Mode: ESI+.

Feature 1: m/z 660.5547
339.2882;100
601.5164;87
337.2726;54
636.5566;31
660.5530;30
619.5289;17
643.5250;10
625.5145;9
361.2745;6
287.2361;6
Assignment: Ion formula C41H74NO5+; adduct and structure open. tR 7.7 min.
Fragment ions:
287.2361 = C20H31O+
337.2726 = C21H37O3+
339.2882 = C21H39O3+
361.2745 = C23H37O3+
601.5164 = C39H69O4+
619.5289 = C39H71O5+
625.5145 = C41H69O4+
643.5250 = C41H71O5+
660.5530 = C41H74NO5+ precursor

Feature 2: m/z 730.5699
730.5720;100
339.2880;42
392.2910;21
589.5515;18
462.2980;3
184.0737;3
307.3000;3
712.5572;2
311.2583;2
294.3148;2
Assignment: Ion formula C41H81NO7P+; adduct and structure open. tR 7.8 min.
Fragment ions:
184.0737 = C5H15NO4P+
294.3148 = C20H40N+
307.3000 = C21H39O+
311.2583 = C19H35O3+
339.2880 = C21H39O3+
462.2980 = C23H45NO6P+
589.5515 = C39H73O3+
712.5572 = C41H79NO6P+
730.5720 = C41H81NO7P+ precursor

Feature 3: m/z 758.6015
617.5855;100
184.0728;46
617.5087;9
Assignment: Ion formula C43H85NO7P+; adduct and structure open. tR 8.1 min.
Fragment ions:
184.0728 = C5H15NO4P+
617.5855 = C41H77O3+

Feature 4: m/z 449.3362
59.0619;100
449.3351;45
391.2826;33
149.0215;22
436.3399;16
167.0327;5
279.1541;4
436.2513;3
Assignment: Unassigned. tR 8.1 min.

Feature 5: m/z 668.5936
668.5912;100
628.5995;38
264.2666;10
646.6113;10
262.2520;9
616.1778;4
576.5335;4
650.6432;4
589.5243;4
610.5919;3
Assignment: Likely formula C42H79NO3 ([M+Na]+, ion C42H79NNaO3+). tR 8.2 min.
Fragment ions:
262.2520 = C18H32N+
668.5912 = C42H79NNaO3+ precursor

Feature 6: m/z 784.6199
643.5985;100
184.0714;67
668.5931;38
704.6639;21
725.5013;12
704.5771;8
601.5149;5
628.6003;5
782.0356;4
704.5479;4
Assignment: Best ion formula, uncertain: C45H87NO7P+. tR 8.2 min.
Fragment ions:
184.0714 = C9H12O4+•
601.5149 = C39H69O4+
628.6003 = C42H78NO2+
643.5985 = C43H79O3+

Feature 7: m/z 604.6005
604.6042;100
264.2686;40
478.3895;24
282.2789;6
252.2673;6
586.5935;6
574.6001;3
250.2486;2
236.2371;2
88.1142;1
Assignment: Ion formula C40H78NO2+; adduct and structure open. tR 8.5 min.
Fragment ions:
236.2371 = C16H30N+
252.2673 = C17H34N+
264.2686 = C18H34N+
282.2789 = C18H36NO+
586.5935 = C40H76NO+
604.6042 = C40H78NO2+ precursor

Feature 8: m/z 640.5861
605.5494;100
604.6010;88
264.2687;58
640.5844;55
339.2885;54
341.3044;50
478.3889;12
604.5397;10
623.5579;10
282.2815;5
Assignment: Ion formula C39H78NO5+; adduct and structure open. tR 8.5 min.
Fragment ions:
264.2687 = C18H34N+
339.2885 = C21H39O3+
341.3044 = C21H41O3+
604.5397 = C39H72O4+•
605.5494 = C39H73O4+
623.5579 = C39H75O5+
640.5844 = C39H78NO5+ precursor

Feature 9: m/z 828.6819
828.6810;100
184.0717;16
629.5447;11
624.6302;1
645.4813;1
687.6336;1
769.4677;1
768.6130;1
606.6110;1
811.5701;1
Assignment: Level 3: PC O-40:2 | C48H94NO7P | [M+H]+. tR 8.7 min.
Fragment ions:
184.0717 = C5H15NO4P+
624.6302 = C40H82NO3+
645.4813 = C36H70O7P+
828.6810 = C48H95NO7P+ precursor

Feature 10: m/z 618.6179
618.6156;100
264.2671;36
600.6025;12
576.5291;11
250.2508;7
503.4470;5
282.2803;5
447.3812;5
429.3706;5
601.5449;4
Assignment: Ion formula C41H80NO2+; adduct and structure open. Likely class: Sphingolipids. tR 8.8 min.
Fragment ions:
250.2508 = C17H32N+
264.2671 = C18H34N+
282.2803 = C18H36NO+
600.6025 = C41H78NO+
618.6156 = C41H80NO2+ precursor

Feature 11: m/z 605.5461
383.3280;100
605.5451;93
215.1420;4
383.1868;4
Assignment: No confident match or formula. tR 8.9 min.

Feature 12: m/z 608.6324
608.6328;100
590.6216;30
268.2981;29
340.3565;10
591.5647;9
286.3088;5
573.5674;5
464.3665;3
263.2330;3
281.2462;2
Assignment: Likely formula C40H81NO2 ([M+H]+, ion C40H82NO2+). tR 9.0 min.
Chance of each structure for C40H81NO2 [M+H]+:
N-[(2S,3R)-3-hydroxyoctadecan-2-yl]docosanamide, CCCCCCCCCCCCCCCCCCCCCC(=O)NC(C)C(O)CCCCCCCCCCCCCCC (30%)
CCCCCCCCCCCCCCCCCCCCCC(=O)NC(CO)CCCCCCCCCCCCCCCC (in silico) (5%)
other (65%)
Fragment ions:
268.2981 = C18H38N+
281.2462 = C18H33O2+
286.3088 = C18H40NO+
340.3565 = C22H46NO+
590.6216 = C40H80NO+
608.6328 = C40H82NO2+ precursor

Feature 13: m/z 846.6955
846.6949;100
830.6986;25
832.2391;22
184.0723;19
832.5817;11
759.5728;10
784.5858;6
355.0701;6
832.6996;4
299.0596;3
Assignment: Level 3: PC 40:0 | C48H96NO8P | [M+H]+. tR 9.1 min.
Fragment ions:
184.0723 = C5H15NO4P+
846.6949 = C48H97NO8P+ precursor

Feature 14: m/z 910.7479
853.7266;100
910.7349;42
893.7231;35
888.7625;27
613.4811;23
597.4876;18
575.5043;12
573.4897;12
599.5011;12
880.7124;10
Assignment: Ion formula C55H101NNaO7+; adduct and structure open. Another ion of the same compound would help confirm this. tR 9.1 min.
Fragment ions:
573.4897 = C37H65O4+
575.5043 = C37H67O4+
880.7124 = C54H97NaO7+•
893.7231 = C55H98NaO7+
910.7349 = C55H101NNaO7+ precursor

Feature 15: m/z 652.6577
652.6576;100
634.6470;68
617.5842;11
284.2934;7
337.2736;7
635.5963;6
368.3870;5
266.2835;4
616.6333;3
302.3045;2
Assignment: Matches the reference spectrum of Cer 42:0;O2: C42H85NO3, ion [M+H]+. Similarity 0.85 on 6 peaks. tR 9.1 min.
Fragment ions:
266.2835 = C18H36N+
284.2934 = C18H38NO+
302.3045 = C18H40NO2+
368.3870 = C24H50NO+
634.6470 = C42H84NO2+
652.6576 = C42H86NO3+ precursor

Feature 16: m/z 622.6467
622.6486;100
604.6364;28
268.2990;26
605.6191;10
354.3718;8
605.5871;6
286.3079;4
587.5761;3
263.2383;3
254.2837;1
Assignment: Best ion formula, uncertain: C41H84NO2+. tR 9.2 min.
Fragment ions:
254.2837 = C17H36N+
268.2990 = C18H38N+
286.3079 = C18H40NO+
354.3718 = C23H48NO+
604.6364 = C41H82NO+
605.6191 = C41H81O2+
622.6486 = C41H84NO2+ precursor

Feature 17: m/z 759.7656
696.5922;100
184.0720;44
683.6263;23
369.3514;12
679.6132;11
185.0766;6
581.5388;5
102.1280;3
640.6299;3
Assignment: No annotation. tR 9.3 min.

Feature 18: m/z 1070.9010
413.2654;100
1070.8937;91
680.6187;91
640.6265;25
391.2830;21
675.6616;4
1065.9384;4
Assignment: Unassigned. tR 9.3 min.

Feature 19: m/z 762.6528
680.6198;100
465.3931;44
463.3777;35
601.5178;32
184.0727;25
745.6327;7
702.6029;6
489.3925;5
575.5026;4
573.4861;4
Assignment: Ion formula C47H88NO6+; adduct and structure open. Likely class: Glycerolipids. tR 9.4 min.
Fragment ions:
184.0727 = C9H12O4+•
463.3777 = C29H51O4+
465.3931 = C29H53O4+
489.3925 = C31H53O4+
573.4861 = C37H65O4+
575.5026 = C37H67O4+
601.5178 = C39H69O4+
680.6198 = C42H82NO5+
702.6029 = C44H80NO5+
745.6327 = C47H85O6+

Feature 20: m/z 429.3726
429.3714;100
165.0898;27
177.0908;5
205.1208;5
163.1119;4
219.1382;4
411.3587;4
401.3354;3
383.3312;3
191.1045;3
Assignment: Ion formula C29H49O2+; adduct and structure open. tR 9.6 min.
Fragment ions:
163.1119 = C11H15O+
165.0898 = C10H13O2+
177.0908 = C11H13O2+
205.1208 = C13H17O2+
219.1382 = C14H19O2+
383.3312 = C27H43O+
411.3587 = C29H47O+
429.3714 = C29H49O2+ precursor

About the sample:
Organism: Mus musculus
Study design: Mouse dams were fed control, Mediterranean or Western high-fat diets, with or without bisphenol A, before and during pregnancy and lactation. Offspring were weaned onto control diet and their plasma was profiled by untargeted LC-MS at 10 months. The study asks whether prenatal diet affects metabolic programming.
Sample metadata: treatment: maternal control diet plus BPA; material: plasma; time: 10 months
Dataset: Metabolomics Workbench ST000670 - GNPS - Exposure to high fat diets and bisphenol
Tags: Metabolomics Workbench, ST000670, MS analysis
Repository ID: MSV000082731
